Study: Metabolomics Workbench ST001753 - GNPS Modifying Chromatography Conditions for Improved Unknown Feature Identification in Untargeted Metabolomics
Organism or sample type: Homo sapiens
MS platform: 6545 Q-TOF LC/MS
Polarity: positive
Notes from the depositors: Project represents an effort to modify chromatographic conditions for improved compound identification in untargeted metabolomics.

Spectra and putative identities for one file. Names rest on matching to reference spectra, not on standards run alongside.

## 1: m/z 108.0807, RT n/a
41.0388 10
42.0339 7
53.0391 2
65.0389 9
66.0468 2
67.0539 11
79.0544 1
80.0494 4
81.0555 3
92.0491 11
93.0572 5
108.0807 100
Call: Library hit: 2,6-Dimethylpyridine; C7H9N; [M+H]+; Cc1cccc(C)n1. Belongs to Organoheterocyclic compounds > Pyridines and derivatives.
Peak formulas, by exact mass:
- m/z 41.0388 C3H5+ (C4H5N lost)
- m/z 42.0339 C2H4N+ (C5H6 lost)
- m/z 65.0389 C5H5+ (C2H5N lost)
- m/z 67.0539 C5H7+ (C2H3N lost)
- m/z 79.0544 C6H7+ (CH3N lost)
- m/z 80.0494 C5H6N+ (C2H4 lost)
- m/z 92.0491 C6H6N+ (CH4 lost)
- m/z 93.0572 C6H7N+•
- m/z 108.0807 C7H10N+ (precursor)

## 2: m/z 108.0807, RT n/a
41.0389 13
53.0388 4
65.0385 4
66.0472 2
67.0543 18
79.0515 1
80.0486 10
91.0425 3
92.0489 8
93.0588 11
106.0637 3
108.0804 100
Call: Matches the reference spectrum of 2,6-Dimethylpyridine. Formula C7H9N, ion [M+H]+, structure Cc1cccc(C)n1. Class: Pyridines and derivatives.
Peak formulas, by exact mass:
- m/z 41.0389 C3H5+ (C4H5N lost)
- m/z 65.0385 C5H5+ (C2H5N lost)
- m/z 67.0543 C5H7+ (C2H3N lost)
- m/z 80.0486 C5H6N+ (C2H4 lost)
- m/z 92.0489 C6H6N+ (CH4 lost)
- m/z 108.0804 C7H10N+ (precursor)

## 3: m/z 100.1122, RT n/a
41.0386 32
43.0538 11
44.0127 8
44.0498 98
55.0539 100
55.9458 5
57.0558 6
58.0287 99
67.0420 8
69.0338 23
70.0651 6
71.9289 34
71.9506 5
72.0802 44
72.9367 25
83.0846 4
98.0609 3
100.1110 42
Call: Likely formula C6H13N ([M+H]+, ion C6H14N+). (p = 0.96).
Structure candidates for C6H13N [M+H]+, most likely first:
- CC1CCCCN1 13%
- Cyclohexylamine, NC1CCCCC1 6%
- 2,5-dimethylpyrrolidine, CC1CCC(C)N1 3%
- something else 78%
Peak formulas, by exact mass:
- m/z 41.0386 C3H5+ (C3H9N lost)
- m/z 43.0538 C3H7+ (C3H7N lost)
- m/z 44.0498 C2H6N+ (C4H8 lost)
- m/z 55.0539 C4H7+ (C2H7N lost)
- m/z 70.0651 C4H8N+ (C2H6 lost)
- m/z 72.0802 C4H10N+ (C2H4 lost)
- m/z 83.0846 C6H11+ (NH3 lost)
- m/z 100.1110 C6H14N+ (precursor)

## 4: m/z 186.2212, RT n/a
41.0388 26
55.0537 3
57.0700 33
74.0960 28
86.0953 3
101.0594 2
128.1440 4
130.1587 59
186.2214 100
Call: The ion is C12H28N+. Class: Organonitrogen compounds. (p = 1.00).
Peak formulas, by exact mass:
- m/z 41.0388 C3H5+
- m/z 55.0537 C4H7+
- m/z 57.0700 C4H9+
- m/z 74.0960 C4H12N+
- m/z 86.0953 C5H12N+
- m/z 128.1440 C8H18N+ (C4H10 lost)
- m/z 130.1587 C8H20N+ (C4H8 lost)
- m/z 186.2214 C12H28N+ (precursor)

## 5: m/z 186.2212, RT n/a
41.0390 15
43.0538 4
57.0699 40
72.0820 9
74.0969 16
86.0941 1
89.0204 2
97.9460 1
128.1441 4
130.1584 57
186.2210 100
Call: The ion is C12H28N+. Class: Organonitrogen compounds. (p = 1.00).
Peak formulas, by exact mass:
- m/z 41.0390 C3H5+
- m/z 43.0538 C3H7+
- m/z 57.0699 C4H9+
- m/z 74.0969 C4H12N+
- m/z 130.1584 C8H20N+ (C4H8 lost)
- m/z 186.2210 C12H28N+ (precursor)

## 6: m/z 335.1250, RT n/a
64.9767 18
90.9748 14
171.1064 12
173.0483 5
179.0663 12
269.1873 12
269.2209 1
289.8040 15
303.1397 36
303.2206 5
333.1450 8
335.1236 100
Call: Unknown.

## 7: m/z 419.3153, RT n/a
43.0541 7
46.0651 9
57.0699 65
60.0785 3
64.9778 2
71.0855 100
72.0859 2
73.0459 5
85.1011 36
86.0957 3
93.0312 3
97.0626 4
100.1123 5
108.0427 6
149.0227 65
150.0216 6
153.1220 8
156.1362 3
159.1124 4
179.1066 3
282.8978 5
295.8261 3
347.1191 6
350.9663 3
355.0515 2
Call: Putatively Bis(3,5,5-trimethylhexyl) phthalate (C26H42O4, [M+H]+): CC(CCOC(=O)c1ccccc1C(=O)OCCC(C)CC(C)(C)C)CC(C)(C)C The isomer Diisononyl phthalate (CC(C)CCCCCCOC(=O)c1ccccc1C(=O)OCCCCCCC(C)C) fits about as well.
Peak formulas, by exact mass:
- m/z 43.0541 C3H7+
- m/z 57.0699 C4H9+
- m/z 71.0855 C5H11+
- m/z 85.1011 C6H13+
- m/z 149.0227 C8H5O3+

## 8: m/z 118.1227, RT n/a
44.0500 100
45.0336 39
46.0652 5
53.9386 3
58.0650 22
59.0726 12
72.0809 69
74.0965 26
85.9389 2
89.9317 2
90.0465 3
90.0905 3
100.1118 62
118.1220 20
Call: [M+H]+ of N,N-Diethylethanolamine (C6H15NO); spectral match. CCN(CC)CCO. (Organonitrogen compounds).
Peak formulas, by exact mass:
- m/z 44.0500 C2H6N+ (C4H10O lost)
- m/z 45.0336 C2H5O+ (C4H11N lost)
- m/z 46.0652 C2H8N+ (C4H8O lost)
- m/z 58.0650 C3H8N+ (C3H8O lost)
- m/z 72.0809 C4H10N+ (C2H6O lost)
- m/z 74.0965 C4H12N+ (C2H4O lost)
- m/z 100.1118 C6H14N+ (H2O lost)
- m/z 118.1220 C6H16NO+ (precursor)

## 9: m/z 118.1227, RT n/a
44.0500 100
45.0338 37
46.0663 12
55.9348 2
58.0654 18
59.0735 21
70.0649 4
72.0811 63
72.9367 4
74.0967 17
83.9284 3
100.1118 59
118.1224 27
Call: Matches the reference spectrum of N,N-Diethylethanolamine. Formula C6H15NO, ion [M+H]+, structure CCN(CC)CCO. (Organic nitrogen compounds > Organonitrogen compounds).
Peak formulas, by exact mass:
- m/z 44.0500 C2H6N+ (C4H10O lost)
- m/z 45.0338 C2H5O+ (C4H11N lost)
- m/z 58.0654 C3H8N+ (C3H8O lost)
- m/z 70.0649 C4H8N+ (C2H8O lost)
- m/z 72.0811 C4H10N+ (C2H6O lost)
- m/z 74.0967 C4H12N+ (C2H4O lost)
- m/z 100.1118 C6H14N+ (H2O lost)
- m/z 118.1224 C6H16NO+ (precursor)

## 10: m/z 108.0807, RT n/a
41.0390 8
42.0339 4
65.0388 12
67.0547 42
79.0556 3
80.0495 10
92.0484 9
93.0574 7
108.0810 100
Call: Level 2: 2,6-Dimethylpyridine | C7H9N | [M+H]+ | Cc1cccc(C)n1. Compound class: Organoheterocyclic compounds > Pyridines and derivatives.
Peak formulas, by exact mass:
- m/z 41.0390 C3H5+ (C4H5N lost)
- m/z 42.0339 C2H4N+ (C5H6 lost)
- m/z 65.0388 C5H5+ (C2H5N lost)
- m/z 67.0547 C5H7+ (C2H3N lost)
- m/z 80.0495 C5H6N+ (C2H4 lost)
- m/z 92.0484 C6H6N+ (CH4 lost)
- m/z 93.0574 C6H7N+•
- m/z 108.0810 C7H10N+ (precursor)

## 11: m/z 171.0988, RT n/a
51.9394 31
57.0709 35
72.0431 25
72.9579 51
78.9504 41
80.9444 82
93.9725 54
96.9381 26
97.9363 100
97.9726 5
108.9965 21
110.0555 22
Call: Unknown.

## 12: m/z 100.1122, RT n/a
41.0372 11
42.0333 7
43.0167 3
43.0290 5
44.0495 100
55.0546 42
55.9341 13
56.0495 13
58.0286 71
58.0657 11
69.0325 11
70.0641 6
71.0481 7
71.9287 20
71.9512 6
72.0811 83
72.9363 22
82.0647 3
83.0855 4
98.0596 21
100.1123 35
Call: Likely formula C6H13N ([M+H]+, ion C6H14N+). (p = 0.97).
Structure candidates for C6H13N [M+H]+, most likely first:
- CC1CCCCN1 13%
- Cyclohexylamine, NC1CCCCC1 6%
- 2,5-dimethylpyrrolidine, CC1CCC(C)N1 3%
- something else 78%
Peak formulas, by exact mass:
- m/z 42.0333 C2H4N+ (C4H10 lost)
- m/z 44.0495 C2H6N+ (C4H8 lost)
- m/z 55.0546 C4H7+ (C2H7N lost)
- m/z 56.0495 C3H6N+ (C3H8 lost)
- m/z 58.0657 C3H8N+ (C3H6 lost)
- m/z 70.0641 C4H8N+ (C2H6 lost)
- m/z 72.0811 C4H10N+ (C2H4 lost)
- m/z 83.0855 C6H11+ (NH3 lost)
- m/z 100.1123 C6H14N+ (precursor)

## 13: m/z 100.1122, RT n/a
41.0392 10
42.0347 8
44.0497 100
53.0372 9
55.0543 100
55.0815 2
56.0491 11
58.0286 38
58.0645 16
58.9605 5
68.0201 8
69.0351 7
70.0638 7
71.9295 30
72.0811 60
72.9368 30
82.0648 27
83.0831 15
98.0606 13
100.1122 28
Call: Likely formula C6H13N ([M+H]+, ion C6H14N+). (p = 0.95).
Structure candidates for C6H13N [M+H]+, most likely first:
- CC1CCCCN1 13%
- Cyclohexylamine, NC1CCCCC1 6%
- 2,5-dimethylpyrrolidine, CC1CCC(C)N1 3%
- something else 78%
Peak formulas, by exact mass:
- m/z 41.0392 C3H5+ (C3H9N lost)
- m/z 42.0347 C2H4N+ (C4H10 lost)
- m/z 44.0497 C2H6N+ (C4H8 lost)
- m/z 55.0543 C4H7+ (C2H7N lost)
- m/z 56.0491 C3H6N+ (C3H8 lost)
- m/z 58.0645 C3H8N+ (C3H6 lost)
- m/z 72.0811 C4H10N+ (C2H4 lost)
- m/z 100.1122 C6H14N+ (precursor)

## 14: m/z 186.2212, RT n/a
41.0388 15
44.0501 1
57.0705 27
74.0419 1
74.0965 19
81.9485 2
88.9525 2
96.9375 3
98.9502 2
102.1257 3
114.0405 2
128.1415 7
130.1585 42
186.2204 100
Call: The ion is C12H28N+. Class: Organonitrogen compounds. (p = 1.00).
Peak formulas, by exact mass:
- m/z 41.0388 C3H5+
- m/z 57.0705 C4H9+
- m/z 74.0965 C4H12N+
- m/z 130.1585 C8H20N+ (C4H8 lost)
- m/z 186.2204 C12H28N+ (precursor)

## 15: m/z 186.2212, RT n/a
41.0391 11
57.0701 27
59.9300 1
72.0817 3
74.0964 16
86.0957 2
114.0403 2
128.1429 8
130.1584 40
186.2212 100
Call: C12H27N, seen as [M+H]+. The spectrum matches Tributylamine, CCCCN(CCCC)CCCC (MSI level 2).
Peak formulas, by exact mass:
- m/z 57.0701 C4H9+
- m/z 74.0964 C4H12N+
- m/z 86.0957 C5H12N+
- m/z 128.1429 C8H18N+ (C4H10 lost)
- m/z 130.1584 C8H20N+ (C4H8 lost)
- m/z 186.2212 C12H28N+ (precursor)

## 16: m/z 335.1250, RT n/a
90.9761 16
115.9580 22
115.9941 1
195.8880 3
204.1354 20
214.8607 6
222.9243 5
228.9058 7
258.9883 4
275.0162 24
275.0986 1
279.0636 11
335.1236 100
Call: Unassigned.

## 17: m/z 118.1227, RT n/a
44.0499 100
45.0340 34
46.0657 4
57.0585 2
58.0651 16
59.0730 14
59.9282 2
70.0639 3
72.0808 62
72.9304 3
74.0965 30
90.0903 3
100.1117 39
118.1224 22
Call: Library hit: N,N-Diethylethanolamine; C6H15NO; [M+H]+; CCN(CC)CCO. Class: Organonitrogen compounds.
Peak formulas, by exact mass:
- m/z 44.0499 C2H6N+ (C4H10O lost)
- m/z 45.0340 C2H5O+ (C4H11N lost)
- m/z 46.0657 C2H8N+ (C4H8O lost)
- m/z 58.0651 C3H8N+ (C3H8O lost)
- m/z 72.0808 C4H10N+ (C2H6O lost)
- m/z 74.0965 C4H12N+ (C2H4O lost)
- m/z 100.1117 C6H14N+ (H2O lost)
- m/z 118.1224 C6H16NO+ (precursor)

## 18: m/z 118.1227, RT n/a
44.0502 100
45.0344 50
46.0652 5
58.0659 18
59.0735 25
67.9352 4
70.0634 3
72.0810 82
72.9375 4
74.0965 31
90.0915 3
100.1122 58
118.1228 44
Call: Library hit: N,N-Diethylethanolamine; C6H15NO; [M+H]+; CCN(CC)CCO. Compound class: Organic nitrogen compounds > Organonitrogen compounds.
Peak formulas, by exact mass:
- m/z 44.0502 C2H6N+ (C4H10O lost)
- m/z 46.0652 C2H8N+ (C4H8O lost)
- m/z 58.0659 C3H8N+ (C3H8O lost)
- m/z 72.0810 C4H10N+ (C2H6O lost)
- m/z 74.0965 C4H12N+ (C2H4O lost)
- m/z 100.1122 C6H14N+ (H2O lost)
- m/z 118.1228 C6H16NO+ (precursor)
